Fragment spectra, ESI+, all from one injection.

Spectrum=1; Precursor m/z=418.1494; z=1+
m/z 418.154: 100.0
m/z 401.153: 2.9
m/z 400.138: 9.5
m/z 327.085: 6.3
m/z 262.115: 4.6
m/z 251.108: 9.3
m/z 250.108: 68.7 C13H16NO4+
m/z 217.052: 3.5
m/z 206.059: 4.6
m/z 205.047: 24.3 C11H9O4+
m/z 201.054: 2.5 C12H9O3+
m/z 190.062: 2.4
m/z 189.054: 3.9 C11H9O3+
m/z 178.056: 7.9
m/z 177.053: 81.0 C10H9O3+
m/z 175.047: 3.9
m/z 163.037: 11.2 C9H7O3+
m/z 159.046: 2.7
m/z 151.044: 2.4
m/z 149.053: 4.4
m/z 139.037: 15.0 C7H7O3+
ID: Neutral formula C21H23NO8 ([M+H]+); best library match N-ethyl-2-pyrrolidinone substituted flavan-3-ols (three hydroxy groups on B-ring), SMILES c1c(C2Oc3c(c(O)cc(O)c3C3CCC(=O)N3CC)CC2O)cc(O)c(O)c1O. No standard was run, so an isomer is possible. tR 8.1 min.

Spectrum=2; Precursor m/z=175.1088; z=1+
m/z 175.109: 100.0 precursor
m/z 160.087: 2.4
m/z 159.084: 6.8
m/z 158.082: 84.9
m/z 130.053: 10.6
m/z 129.103: 11.2 C6H13N2O+ (CH2O2 lost)
m/z 85.045: 2.6
m/z 84.045: 38.0 C4H6NO+ (C3H9NO2 lost)
ID: [M+H]+ of Theanine (C7H14N2O3); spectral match. OC(=O)C(N)CCC(=O)NCC Ambiguous: N-Alpha-Acetyl-Ornithine (CC(=O)NC(CCCN)C(=O)O) fits too. (Carboxylic acids and derivatives). tR 2.8 min.

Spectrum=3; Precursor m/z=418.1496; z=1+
m/z 418.154: 87.4
m/z 416.138: 3.1
m/z 401.138: 3.6
m/z 400.148: 7.7
m/z 262.103: 3.9
m/z 251.107: 12.5 C17H15O2+
m/z 250.108: 44.4 C13H16NO4+
m/z 229.051: 4.5
m/z 217.056: 3.3
m/z 205.048: 31.0 C11H9O4+
m/z 201.052: 3.1 C12H9O3+
m/z 189.061: 7.0
m/z 178.052: 15.1
m/z 177.054: 100.0 C10H9O3+
m/z 163.040: 9.9
m/z 161.061: 5.3
m/z 149.057: 4.0 C9H9O2+
m/z 139.036: 15.7
m/z 135.037: 3.4
m/z 109.027: 5.3
ID: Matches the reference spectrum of N-ethyl-2-pyrrolidinone substituted flavan-3-ols (three hydroxy groups on B-ring). Formula C21H23NO8, ion [M+H]+, structure CCN1C(=O)CCC1c1c(O)cc(O)c2c1OC(c1cc(O)c(O)c(O)c1)C(O)C2. tR 6.8 min.

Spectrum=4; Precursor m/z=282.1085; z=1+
m/z 282.108: 95.7 precursor
m/z 265.083: 5.3 C12H13N2O5+ (NH3 lost)
m/z 264.097: 15.7 C12H14N3O4+ (H2O lost)
m/z 247.069: 15.9 C12H11N2O4+ (H2O + NH3 lost)
m/z 246.087: 4.5 C12H12N3O3+ (2 H2O lost)
m/z 220.078: 2.7
m/z 219.076: 12.4 C11H11N2O3+ (CH5NO2 lost)
m/z 201.068: 5.4
m/z 189.056: 2.8
m/z 175.054: 2.5
m/z 157.069: 3.7
m/z 154.066: 5.8
m/z 153.065: 38.9 C7H9N2O2+
m/z 137.048: 14.5
m/z 136.042: 29.1
m/z 135.056: 100.0 C7H7N2O+
m/z 130.050: 12.8 C5H8NO3+
m/z 120.045: 4.3 C7H6NO+
m/z 119.035: 13.7
m/z 109.076: 7.9 C6H9N2+
m/z 108.059: 2.7
m/z 107.061: 26.7 C6H7N2+
m/z 105.042: 3.3
m/z 102.059: 2.6
m/z 92.050: 50.2 C6H6N+
m/z 85.045: 5.7
m/z 84.045: 69.2 C4H6NO+
m/z 80.051: 4.0
ID: C12H16N3O5+; most likely C12H15N3O5 as [M+H]+. No structure assigned. Likely class: Carboxylic acids and derivatives. (p = 0.99). tR 5.0 min.
Structure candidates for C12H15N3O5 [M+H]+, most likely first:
- 15% N2-gamma-Glutamyl-p-hydrazinobenzoic acid, NC(CCC(=O)NNc1ccc(C(=O)O)cc1)C(=O)O
- 15% NNc1ccc(C(=O)NC(CCC(=O)O)C(=O)O)cc1 (in silico)
- 9% Anthglutin, NC(CCC(=O)NNc1ccccc1C(=O)O)C(=O)O
- 61% other

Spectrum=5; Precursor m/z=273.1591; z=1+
m/z 273.160: 23.7 precursor
m/z 257.137: 14.6
m/z 256.133: 100.0 C16H18NO2+ (NH3 lost)
m/z 218.075: 3.3
m/z 214.122: 6.2 C14H16NO+ (C2H5NO lost)
m/z 201.071: 4.1
m/z 200.070: 34.8 C12H10NO2+ (C4H11N lost)
m/z 196.110: 3.9
m/z 188.071: 2.9
m/z 182.058: 10.2
m/z 172.077: 2.6
m/z 171.091: 2.9
m/z 160.074: 2.2
m/z 159.065: 5.3
m/z 158.060: 47.4 C10H8NO+
m/z 157.081: 2.3
m/z 156.079: 24.6 C11H10N+
m/z 155.068: 4.2
m/z 154.065: 8.8 C11H8N+
m/z 146.057: 4.7
m/z 145.080: 2.3
m/z 144.079: 24.7 C10H10N+
m/z 143.069: 2.6
m/z 142.063: 3.3
m/z 132.083: 2.5
m/z 130.064: 17.3 C9H8N+
m/z 128.057: 2.3
m/z 118.065: 3.4
ID: C16H21N2O2+; most likely C16H20N2O2 as [M+H]+. No structure assigned. Likely class: Indoles and derivatives. (p = 0.98). tR 15.2 min.
Structure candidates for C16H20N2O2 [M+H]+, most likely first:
- 15% 7-(3-methylbut-2-enyl)-tryptophan, CC(C)=CCc1cccc2c(CC(N)C(=O)O)c[nH]c12
- 15% CC(C)=CCc1cccc2[nH]cc(CC(N)C(=O)O)c12
- 70% other

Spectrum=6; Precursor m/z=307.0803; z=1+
m/z 307.082: 24.1 precursor
m/z 289.072: 3.9
m/z 195.068: 2.9
m/z 181.048: 8.0 C9H9O4+
m/z 177.052: 3.2 C10H9O3+
m/z 169.053: 3.9
m/z 163.037: 7.1 C9H7O3+
m/z 159.044: 4.0 C10H7O2+
m/z 153.045: 2.0
m/z 151.039: 3.2 C8H7O3+
m/z 149.058: 2.3 C9H9O2+
m/z 140.041: 11.3
m/z 139.039: 100.0 C7H7O3+
m/z 135.045: 3.6
m/z 133.024: 2.7
m/z 131.049: 2.6
m/z 121.027: 2.6
m/z 111.044: 3.8 C6H7O2+
m/z 107.048: 2.6
ID: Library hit: Epigallocatechin; C15H14O7; [M+H]+; Oc1cc(O)c2c(c1)OC(c1cc(O)c(O)c(O)c1)C(O)C2. Class: Phenylpropanoids and polyketides / Flavonoids. tR 5.3 min.

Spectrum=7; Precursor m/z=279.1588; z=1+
m/z 279.158: 6.7 precursor
m/z 205.085: 14.3 C12H13O3+ (C4H10O lost)
m/z 150.027: 8.6
m/z 149.022: 100.0 C8H5O3+
m/z 121.029: 10.6 C7H5O2+
ID: Dibutyl phthalate, C16H22O4, [M+H]+, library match (level 2). SMILES CCCCOC(=O)c1ccccc1C(=O)OCCCC The spectrum does not separate it from Diisobutyl phthalate (CC(C)COC(=O)c1ccccc1C(=O)OCC(C)C). Class: Benzene and substituted derivatives. tR 17.8 min.

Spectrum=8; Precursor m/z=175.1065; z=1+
m/z 175.108: 100.0 precursor
m/z 159.083: 7.5
m/z 158.081: 86.0 C7H12NO3+ (NH3 lost)
m/z 130.051: 9.3 C5H8NO3+ (C2H7N lost)
m/z 129.103: 13.3
m/z 85.033: 3.4
m/z 84.044: 41.1 C4H6NO+ (C3H9NO2 lost)
ID: [M+H]+ of Theanine (C7H14N2O3); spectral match. CCNC(=O)CCC(N)C(=O)O The spectrum does not separate it from N-Alpha-Acetyl-Ornithine (CC(=O)NC(CCCN)C(=O)O). tR 2.0 min.

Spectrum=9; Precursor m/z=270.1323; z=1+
m/z 270.133: 100.0 precursor
m/z 252.120: 5.5 C13H18NO4+ (H2O lost)
m/z 224.128: 34.3 C12H18NO3+ (CH2O2 lost)
m/z 165.059: 5.3
m/z 136.068: 10.0
m/z 123.044: 17.8 C7H7O2+
m/z 119.048: 22.1 C8H7O+
m/z 107.049: 8.2 C7H7O+
m/z 95.053: 15.0
m/z 91.054: 5.7 C7H7+
ID: C13H20NO5+; most likely C13H19NO5 as [M+H]+. No structure assigned. (p = 0.93). tR 3.5 min.
Structure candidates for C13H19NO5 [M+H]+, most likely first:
- 19% O=C(O)C(Cc1ccc(O)cc1)N(CCO)CCO (in silico)
- 81% other

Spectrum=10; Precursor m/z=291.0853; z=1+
m/z 291.086: 71.4 precursor
m/z 273.079: 2.9
m/z 207.063: 10.1 C11H11O4+ (C4H4O2 lost)
m/z 189.054: 3.0 C11H9O3+
m/z 179.069: 3.3 C10H11O3+
m/z 177.058: 2.2
m/z 169.048: 3.3
m/z 165.054: 15.8 C9H9O3+
m/z 163.037: 3.2 C9H7O3+
m/z 161.059: 9.0 C10H9O2+
m/z 151.035: 4.5
m/z 147.042: 18.9 C9H7O2+
m/z 140.040: 4.9
m/z 139.038: 100.0 C7H7O3+
m/z 133.070: 2.1
m/z 129.063: 2.4
m/z 124.047: 6.9
m/z 123.042: 72.5 C7H7O2+
m/z 121.024: 2.4
m/z 119.046: 9.8
m/z 117.070: 2.6
m/z 111.043: 4.7 C6H7O2+
m/z 107.054: 2.5
m/z 93.033: 3.7
ID: C15H14O6, seen as [M+H]+. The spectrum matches epicatechin, Oc1cc(O)c2c(c1)OC(c1ccc(O)c(O)c1)C(O)C2 (MSI level 2). Ambiguous: 3`,4,4`,5,7-Pentahydroxyflavan (Oc1cc(O)c2c(c1)OC(c1ccc(O)c(O)c1)CC2O) fits too. (Phenylpropanoids and polyketides > Flavonoids). tR 7.2 min.

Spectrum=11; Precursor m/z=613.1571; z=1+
m/z 308.087: 10.0
m/z 307.082: 82.8
m/z 289.072: 2.9
m/z 223.061: 3.0
m/z 195.064: 3.8
m/z 181.048: 7.2 C9H9O4+
m/z 169.047: 5.6 C8H9O4+
m/z 163.037: 7.2 C9H7O3+
m/z 151.037: 3.8
m/z 140.041: 5.8
m/z 139.039: 100.0 C7H7O3+
ID: Ion formula C30H29O14+; adduct and structure open. Likely class: Flavonoids. (p = 1.00). tR 5.1 min.

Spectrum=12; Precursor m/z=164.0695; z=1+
m/z 164.070: 55.1 precursor
m/z 146.054: 6.9
m/z 137.075: 5.3
m/z 136.077: 47.1
m/z 121.065: 64.2 C8H9O+ (HNCO lost)
m/z 120.060: 6.6
m/z 119.050: 30.1 C8H7O+ (CH3NO lost)
m/z 117.057: 14.7
m/z 107.049: 30.2 C7H7O+ (C2H3NO lost)
m/z 105.042: 15.5
m/z 103.057: 16.1
m/z 95.050: 15.9 C6H7O+ (C3H3NO lost)
m/z 94.040: 7.3
m/z 92.059: 13.2
m/z 91.054: 100.0 C7H7+ (C2H3NO2 lost)
m/z 77.038: 11.4 C6H5+ (C3H5NO2 lost)
ID: Ion formula C9H10NO2+; adduct and structure open. (p = 1.00). tR 10.5 min.

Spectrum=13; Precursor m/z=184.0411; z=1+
m/z 184.041: 54.0 precursor
m/z 168.030: 3.9
m/z 167.033: 8.6
m/z 166.031: 100.0 C8H8NOS+ (H2O lost)
m/z 148.017: 3.8
m/z 140.021: 8.1
m/z 139.020: 47.8 C7H7OS+ (CH3NO lost)
m/z 135.066: 14.2
m/z 134.057: 8.8
m/z 133.051: 22.6
m/z 132.045: 8.1
m/z 126.013: 32.4
m/z 122.058: 3.8
m/z 120.042: 8.5 C7H6NO+ (CH4OS lost)
m/z 118.062: 3.9
m/z 111.033: 2.9
m/z 108.056: 7.5
m/z 107.049: 73.9 C7H7O+ (CH3NOS lost)
m/z 106.042: 8.1
m/z 105.045: 10.0
m/z 104.050: 7.6 C7H6N+ (CH4O2S lost)
m/z 98.018: 3.1
m/z 97.011: 9.6 C5H5S+ (C3H5NO2 lost)
m/z 96.045: 3.1
m/z 95.048: 8.5 C6H7O+ (C2H3NOS lost)
m/z 79.055: 4.4 C6H7+
m/z 78.046: 2.6
m/z 77.039: 9.8 C6H5+
ID: Ion formula C8H10NO2S+; adduct and structure open. (p = 0.99). tR 5.7 min.

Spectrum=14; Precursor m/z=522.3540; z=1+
m/z 522.357: 44.3 precursor
m/z 339.294: 24.4
m/z 337.272: 5.8 C21H37O3+
m/z 185.070: 4.6
m/z 184.071: 100.0 C5H15NO4P+
m/z 124.997: 8.9
m/z 121.098: 5.0
m/z 104.108: 5.7 C5H14NO+
m/z 86.099: 8.4
ID: Ion formula C26H53NO7P+; adduct and structure open. Likely class: Glycerophospholipids. (p = 1.00). tR 23.2 min.

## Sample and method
The study covers: Eurotium cristatum, Cladosporium tenuissimum, Penicillium sp., Penicillium oxalicum
Medium: tea-based medium
Treatment: EGCG bioconversion by fungus
Dataset: 15 fungal isolates bioconversion EGCG
Tags: flavan-3-ol B-ring fission analogues, Fuzhuan brick tea, dark teas, solid-state fermentation system, fungi, inclusion complexation
Repository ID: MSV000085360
